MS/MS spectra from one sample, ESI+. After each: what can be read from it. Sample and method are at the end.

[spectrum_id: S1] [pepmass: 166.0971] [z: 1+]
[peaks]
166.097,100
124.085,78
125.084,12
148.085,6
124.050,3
Ion C8H12N3O+, likely [M+H]+ of C8H11N3O; structure open. Class: Organonitrogen compounds. Estimated probability 0.93. Retention time: 9.5 min.
Fragment ions: 124.050 = C5H6N3O+ (loss of C3H6); 124.085 = C6H10N3+ (loss of C2H2O); 148.085 = C8H10N3+ (loss of H2O); 166.097 = C8H12N3O+ (precursor)
Candidates for C8H11N3O [M+H]+, with the chance of each: N-(4,6-dimethylpyrimidin-2-yl)acetamide, CC(=O)Nc1nc(C)cc(C)n1, p=0.05; N-(2,5-dimethylpyrimidin-4-yl)acetamide, CC(=O)Nc1nc(C)ncc1C (in silico), p=0.05; not listed, p=0.90

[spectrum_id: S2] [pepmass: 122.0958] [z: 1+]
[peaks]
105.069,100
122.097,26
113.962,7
Composition C8H12N+; not identified further. Class: Benzene and substituted derivatives. Estimated probability 1.00. Retention time: 12.4 min.
Fragment ions: 105.069 = C8H9+ (loss of NH3); 122.097 = C8H12N+ (precursor)

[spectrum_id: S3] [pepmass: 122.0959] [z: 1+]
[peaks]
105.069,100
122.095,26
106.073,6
Composition C8H12N+; not identified further. Class: Benzene and substituted derivatives. Estimated probability 1.00. Retention time: 5.3 min.
Fragment ions: 105.069 = C8H9+ (loss of NH3); 122.095 = C8H12N+ (precursor)

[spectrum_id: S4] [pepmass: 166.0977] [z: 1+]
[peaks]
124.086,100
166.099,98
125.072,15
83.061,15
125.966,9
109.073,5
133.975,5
Ion C8H12N3O+, likely [M+H]+ of C8H11N3O; structure open. Class: Organonitrogen compounds. Estimated probability 0.96. Retention time: 7.4 min.
Fragment ions: 83.061 = C4H7N2+ (loss of C4H5NO); 124.086 = C6H10N3+ (loss of C2H2O); 125.072 = C6H9N2O+ (loss of C2H3N); 166.099 = C8H12N3O+ (precursor)
Candidates for C8H11N3O [M+H]+, with the chance of each: N-(4,6-dimethylpyrimidin-2-yl)acetamide, CC(=O)Nc1nc(C)cc(C)n1, p=0.05; N-(2,5-dimethylpyrimidin-4-yl)acetamide, CC(=O)Nc1nc(C)ncc1C (in silico), p=0.05; not listed, p=0.90

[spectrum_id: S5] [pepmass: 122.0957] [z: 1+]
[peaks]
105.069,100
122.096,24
Composition C8H12N+; not identified further. Class: Benzene and substituted derivatives. Estimated probability 1.00. Retention time: 5.3 min.
Fragment ions: 105.069 = C8H9+ (loss of NH3); 122.096 = C8H12N+ (precursor)

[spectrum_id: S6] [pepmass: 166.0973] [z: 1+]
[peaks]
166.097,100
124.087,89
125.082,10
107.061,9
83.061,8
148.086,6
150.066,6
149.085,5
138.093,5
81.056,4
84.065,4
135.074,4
Ion C8H12N3O+, likely [M+H]+ of C8H11N3O; structure open. Estimated probability 0.86. Retention time: 9.5 min.
Fragment ions: 83.061 = C4H7N2+ (loss of C4H5NO); 107.061 = C6H7N2+ (loss of C2H5NO); 124.087 = C6H10N3+ (loss of C2H2O); 148.086 = C8H10N3+ (loss of H2O); 150.066 = C7H8N3O+ (loss of CH4); 166.097 = C8H12N3O+ (precursor)
Candidates for C8H11N3O [M+H]+, with the chance of each: N-(2,5-dimethylpyrimidin-4-yl)acetamide, CC(=O)Nc1nc(C)ncc1C (in silico), p=0.09; CC(=O)Nc1cnc(C)nc1C (in silico), p=0.04; CC(=O)Nc1nc(C)cnc1C (in silico), p=0.04; not listed, p=0.83

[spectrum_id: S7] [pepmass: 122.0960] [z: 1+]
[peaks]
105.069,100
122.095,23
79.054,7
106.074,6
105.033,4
Composition C8H12N+; not identified further. Class: Benzene and substituted derivatives. Estimated probability 1.00. Retention time: 5.4 min.
Fragment ions: 79.054 = C6H7+ (loss of C2H5N); 105.069 = C8H9+ (loss of NH3); 122.095 = C8H12N+ (precursor)

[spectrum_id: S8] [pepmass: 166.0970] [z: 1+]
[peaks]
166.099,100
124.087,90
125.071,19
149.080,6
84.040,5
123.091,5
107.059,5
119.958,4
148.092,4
Ion C8H12N3O+, likely [M+H]+ of C8H11N3O; structure open. Class: Organonitrogen compounds. Estimated probability 0.96. Retention time: 8.0 min.
Fragment ions: 107.059 = C6H7N2+ (loss of C2H5NO); 123.091 = C7H11N2+ (loss of HNCO); 124.087 = C6H10N3+ (loss of C2H2O); 125.071 = C6H9N2O+ (loss of C2H3N); 166.099 = C8H12N3O+ (precursor)
Candidates for C8H11N3O [M+H]+, with the chance of each: N-(4,6-dimethylpyrimidin-2-yl)acetamide, CC(=O)Nc1nc(C)cc(C)n1, p=0.05; N-(2,5-dimethylpyrimidin-4-yl)acetamide, CC(=O)Nc1nc(C)ncc1C (in silico), p=0.05; not listed, p=0.90

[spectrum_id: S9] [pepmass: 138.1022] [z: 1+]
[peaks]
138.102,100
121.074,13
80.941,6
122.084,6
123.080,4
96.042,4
Ion C7H12N3+, likely [M+H]+ of C7H11N3; structure open. Estimated probability 0.93. Retention time: 9.5 min.
Fragment ions: 121.074 = C7H9N2+ (loss of NH3); 138.102 = C7H12N3+ (precursor)
Candidates for C7H11N3 [M+H]+, with the chance of each: 2,4,6-triaminotoluene, Cc1c(N)cc(N)cc1N, p=0.37; 5-imino-4-methylcyclohexa-1,3-diene-1,2-diamine, CC1=CC(N)=C(N)CC1=N, p=0.09; N,N-diamino-5-methylidenecyclohexa-1,3-dien-1-amine, C=C1C=CC=C(N(N)N)C1, p=0.04; not listed, p=0.50

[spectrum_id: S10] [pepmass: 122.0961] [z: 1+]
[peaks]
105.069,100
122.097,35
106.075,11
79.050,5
Composition C8H12N+; not identified further. Class: Benzene and substituted derivatives. Estimated probability 1.00. Retention time: 12.4 min.
Fragment ions: 105.069 = C8H9+ (loss of NH3); 122.097 = C8H12N+ (precursor)

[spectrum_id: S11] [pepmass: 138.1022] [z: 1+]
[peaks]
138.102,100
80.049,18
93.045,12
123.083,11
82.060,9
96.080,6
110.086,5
Ion C7H12N3+, likely [M+H]+ of C7H11N3; structure open. Estimated probability 0.94. Retention time: 8.9 min.
Fragment ions: 80.049 = C5H6N+ (loss of C2H6N2); 93.045 = C5H5N2+ (loss of C2H7N); 96.080 = C6H10N+ (loss of CH2N2); 138.102 = C7H12N3+ (precursor)
Candidates for C7H11N3 [M+H]+, with the chance of each: 5-N,5-N-dimethylpyridine-2,5-diamine, CN(C)c1ccc(N)nc1, p=0.04; 2-N,2-N-dimethylpyridine-2,5-diamine, CN(C)c1ccc(N)cn1, p=0.03; 1-(1H-pyrrol-2-yl)propylidenehydrazine, CCC(=NN)c1ccc[nH]1, p=0.03; not listed, p=0.90

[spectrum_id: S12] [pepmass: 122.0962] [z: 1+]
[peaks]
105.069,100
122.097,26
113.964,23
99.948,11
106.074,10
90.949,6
Composition C8H12N+; not identified further. Class: Benzene and substituted derivatives. Estimated probability 0.98. Retention time: 10.4 min.
Fragment ions: 105.069 = C8H9+ (loss of NH3); 122.097 = C8H12N+ (precursor)

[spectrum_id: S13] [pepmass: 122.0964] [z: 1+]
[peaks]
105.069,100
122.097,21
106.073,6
Composition C8H12N+; not identified further. Class: Benzene and substituted derivatives. Estimated probability 1.00. Retention time: 5.3 min.
Fragment ions: 105.069 = C8H9+ (loss of NH3); 122.097 = C8H12N+ (precursor)

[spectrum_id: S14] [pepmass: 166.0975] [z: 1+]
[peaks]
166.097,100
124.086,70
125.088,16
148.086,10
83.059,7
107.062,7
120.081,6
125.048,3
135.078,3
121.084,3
Ion C8H12N3O+, likely [M+H]+ of C8H11N3O; structure open. Class: Organonitrogen compounds. Estimated probability 0.94. Retention time: 9.0 min.
Fragment ions: 83.059 = C4H7N2+ (loss of C4H5NO); 124.086 = C6H10N3+ (loss of C2H2O); 148.086 = C8H10N3+ (loss of H2O); 166.097 = C8H12N3O+ (precursor)
Candidates for C8H11N3O [M+H]+, with the chance of each: N-(4,6-dimethylpyrimidin-2-yl)acetamide, CC(=O)Nc1nc(C)cc(C)n1, p=0.05; N-(2,5-dimethylpyrimidin-4-yl)acetamide, CC(=O)Nc1nc(C)ncc1C (in silico), p=0.05; not listed, p=0.90

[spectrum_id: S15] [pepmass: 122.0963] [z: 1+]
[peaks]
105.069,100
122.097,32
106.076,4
Composition C8H12N+; not identified further. Class: Benzene and substituted derivatives. Estimated probability 1.00. Retention time: 12.4 min.
Fragment ions: 105.069 = C8H9+ (loss of NH3); 122.097 = C8H12N+ (precursor)

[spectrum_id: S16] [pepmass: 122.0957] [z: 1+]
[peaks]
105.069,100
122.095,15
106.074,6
Composition C8H12N+; not identified further. Class: Benzene and substituted derivatives. Estimated probability 0.99. Retention time: 5.4 min.
Fragment ions: 105.069 = C8H9+ (loss of NH3); 122.095 = C8H12N+ (precursor)

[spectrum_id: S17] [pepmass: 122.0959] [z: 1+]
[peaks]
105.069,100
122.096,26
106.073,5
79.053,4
Composition C8H12N+; not identified further. Class: Benzene and substituted derivatives. Estimated probability 1.00. Retention time: 5.3 min.
Fragment ions: 79.053 = C6H7+ (loss of C2H5N); 105.069 = C8H9+ (loss of NH3); 122.096 = C8H12N+ (precursor)

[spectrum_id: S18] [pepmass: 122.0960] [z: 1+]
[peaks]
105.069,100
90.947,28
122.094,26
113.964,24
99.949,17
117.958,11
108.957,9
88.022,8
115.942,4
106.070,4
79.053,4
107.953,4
Composition C8H12N+; not identified further. Class: Benzene and substituted derivatives. Estimated probability 0.98. Retention time: 10.3 min.
Fragment ions: 79.053 = C6H7+ (loss of C2H5N); 105.069 = C8H9+ (loss of NH3)

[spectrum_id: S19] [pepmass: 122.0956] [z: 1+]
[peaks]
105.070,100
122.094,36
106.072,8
Composition C8H12N+; not identified further. Class: Benzene and substituted derivatives. Estimated probability 1.00. Retention time: 5.3 min.
Fragment ions: 105.070 = C8H9+ (loss of NH3)

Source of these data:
Study organism: Escherichia coli
MS platform: maXis 4G
Extract: solid-phase extraction, methanol eluate
Material: culture supernatant
Medium: tryptic soy broth
Project: AMG Bloom Attack
MassIVE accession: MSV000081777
